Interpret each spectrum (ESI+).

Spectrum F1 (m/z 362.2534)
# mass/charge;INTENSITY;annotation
251.2002;100;C16H27O2+
76.0399;92;C2H6NO2+
326.2321;77;C18H32NO4+ (2 H2O lost)
95.0859;56;C7H11+
109.1014;50;C8H13+
233.1898;39;C16H25O+
81.0704;39;C6H9+
308.2215;38;C18H30NO3+ (3 H2O lost)
215.1793;29;C16H23+
121.1013;24;
135.1168;23;C10H15+
280.2267;23;C17H30NO2+ (CH6O4 lost)
252.2037;23;
123.1169;19;C9H15+
Annotation: C18H36NO6+; most likely C18H35NO6 as [M+H]+. No structure assigned. Estimated probability 0.98. Retention 3.0 min.
Candidates for C18H35NO6 [M+H]+, with the chance of each: O=C(O)CNC(=O)CCCCCCCC(O)C(O)CCCCCCO (in silico) (0.16); none of these (0.84)

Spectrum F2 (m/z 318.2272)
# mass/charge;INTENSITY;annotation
76.0399;100;C2H6NO2+
282.2059;57;C16H28NO3+ (2 H2O lost)
189.1636;55;C14H21+
207.1741;38;C14H23O+
109.1014;30;C8H13+
95.0859;24;C7H11+
123.1169;21;C9H15+
81.0704;19;C6H9+
133.1011;19;C10H13+
107.0858;15;C8H11+
300.2164;12;C16H30NO4+ (H2O lost)
283.2099;12;
119.0857;11;C9H11+
190.1669;11;
Annotation: C16H32NO5+; most likely C16H31NO5 as [M+H]+. No structure assigned. Estimated probability 0.98. Retention 3.0 min.

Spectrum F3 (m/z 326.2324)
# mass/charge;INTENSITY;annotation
251.2003;100;C16H27O2+ (C2H5NO2 lost)
76.0399;85;C2H6NO2+
95.0859;64;C7H11+
109.1014;57;C8H13+
81.0704;51;C6H9+
107.0858;41;C8H11+
93.0703;37;C7H9+
326.2321;34;precursor
125.0961;32;
233.1898;31;C16H25O+ (C2H7NO3 lost)
121.1014;31;
280.2266;24;C17H30NO2+ (CH2O2 lost)
135.1168;22;C10H15+
252.2036;22;
Annotation: The ion is C18H32NO4+. Estimated probability 0.99. Retention 3.0 min.

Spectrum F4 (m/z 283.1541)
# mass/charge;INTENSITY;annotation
265.1431;100;C15H21O4+ (H2O lost)
99.0444;76;C5H7O2+
223.1326;74;C13H19O3+ (C2H4O2 lost)
247.1324;61;C15H19O3+ (2 H2O lost)
205.1221;54;C13H17O2+ (C2H6O3 lost)
101.0612;46;
283.1573;42;precursor
137.0960;34;C9H13O+
95.0859;32;C7H11+
163.1116;31;C11H15O+
253.1061;28;
95.0496;27;C6H7O+
109.0651;24;C7H9O+
107.0871;24;
Annotation: The ion is C15H23O5+. Estimated probability 1.00. Retention 3.1 min.

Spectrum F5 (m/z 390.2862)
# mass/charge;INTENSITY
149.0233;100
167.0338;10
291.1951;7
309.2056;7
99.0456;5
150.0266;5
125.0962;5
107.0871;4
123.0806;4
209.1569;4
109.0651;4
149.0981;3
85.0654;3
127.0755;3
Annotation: No annotation. Retention 3.0 min.

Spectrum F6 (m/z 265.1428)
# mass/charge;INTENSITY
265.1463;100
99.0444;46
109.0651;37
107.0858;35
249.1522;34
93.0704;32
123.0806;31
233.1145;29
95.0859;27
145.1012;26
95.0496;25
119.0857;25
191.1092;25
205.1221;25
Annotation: Not annotated. Retention 3.1 min.

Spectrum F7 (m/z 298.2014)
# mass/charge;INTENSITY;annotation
76.0399;100;C2H6NO2+
223.1688;97;C14H23O2+ (C2H5NO2 lost)
265.1431;63;
298.2009;55;precursor
95.0860;52;C7H11+
135.1168;49;C10H15+
223.1336;45;C13H19O3+ (C3H9NO lost)
133.1012;44;C10H13+
119.0857;44;C9H11+
107.0494;44;C7H7O+
205.1584;43;C14H21O+ (C2H7NO3 lost)
81.0704;42;C6H9+
187.1480;40;C14H19+
107.0858;39;C8H11+
Annotation: The ion is C16H28NO4+. This ion alone may not settle the call. Estimated probability 0.97. Retention 3.1 min.

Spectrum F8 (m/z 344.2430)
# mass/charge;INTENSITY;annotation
76.0399;100;C2H6NO2+
251.2003;96;C16H27O2+ (C2H7NO3 lost)
95.0859;69;C7H11+
109.1015;54;C8H13+
326.2321;51;C18H32NO4+ (H2O lost)
81.0704;46;C6H9+
233.1898;43;C16H25O+
308.2216;31;C18H30NO3+ (2 H2O lost)
121.1013;30;
215.1794;29;C16H23+
137.0597;24;C8H9O2+
252.2036;24;
93.0703;23;C7H9+
123.1170;23;C9H15+
Annotation: The ion is C18H34NO5+. Likely class: Carboxylic acids and derivatives. Estimated probability 1.00. Retention 3.0 min.

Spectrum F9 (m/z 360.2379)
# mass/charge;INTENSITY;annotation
76.0399;100;C2H6NO2+
249.1845;95;C16H25O2+
267.1952;57;C16H27O3+ (C2H7NO3 lost)
95.0859;54;C7H11+
324.2164;52;C18H30NO4+ (2 H2O lost)
81.0704;48;C6H9+
251.2003;43;C16H27O2+
109.1015;42;C8H13+
107.0858;40;C8H11+
121.1013;39;
326.2324;32;
133.1012;31;C10H13+
93.0703;29;C7H9+
135.1185;27;
Annotation: C18H34NO6+; most likely C18H33NO6 as [M+H]+. No structure assigned. Estimated probability 0.90. Retention 3.1 min.

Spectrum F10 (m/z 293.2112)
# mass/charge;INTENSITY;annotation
99.0444;100;C5H7O2+
107.0858;97;C8H11+
123.0805;95;
95.0859;94;C7H11+
125.0961;82;
109.1014;76;C8H13+
167.1429;75;C11H19O+
149.1324;71;C11H17+
93.0703;70;C7H9+
121.1013;61;
127.1117;61;C8H15O+
109.0650;58;C7H9O+
81.0704;58;C6H9+
135.0804;57;
Annotation: The ion is C18H29O3+. Estimated probability 1.00. Retention 3.1 min.

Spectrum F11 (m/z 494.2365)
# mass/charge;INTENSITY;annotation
297.1483;100;C19H21O3+
279.1377;88;
298.1518;27;
237.0909;23;C16H13O2+
280.1408;23;
223.0751;21;C15H11O2+
107.0495;17;C7H7O+
251.1059;15;C17H15O2+
99.0808;14;C6H11O+
211.0755;14;C14H11O2+
261.1277;11;C19H17O+
85.0289;11;C4H5O2+
89.0602;10;C4H9O2+
151.0409;10;
Annotation: C25H36NO9+; most likely C25H32O9 as [M+NH4]+. No structure assigned. Estimated probability 0.99. Retention 3.0 min.

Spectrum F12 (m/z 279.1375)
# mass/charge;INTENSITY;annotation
279.1371;100;precursor
225.0907;56;C15H13O2+ (C4H6 lost)
237.0908;43;C16H13O2+ (C3H6 lost)
211.0751;40;C14H11O2+ (C5H8 lost)
223.0752;23;C15H11O2+ (C4H8 lost)
199.0752;16;C13H11O2+ (C6H8 lost)
261.1270;15;C19H17O+ (H2O lost)
251.1062;14;C17H15O2+ (C2H4 lost)
131.0491;14;C9H7O+
107.0494;13;C7H7O+
238.0952;13;
226.0941;11;
132.0573;9;C9H8O+•
81.0704;8;C6H9+
Annotation: The ion is C19H19O2+. Estimated probability 1.00. Retention 3.0 min.

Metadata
Listed for the study as a whole: Homo sapiens, environmental samples
Mass spectrometer: Orbitrap (Q-Exactive)
Preparation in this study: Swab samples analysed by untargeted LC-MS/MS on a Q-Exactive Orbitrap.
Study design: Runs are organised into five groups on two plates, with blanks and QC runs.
Material: swab
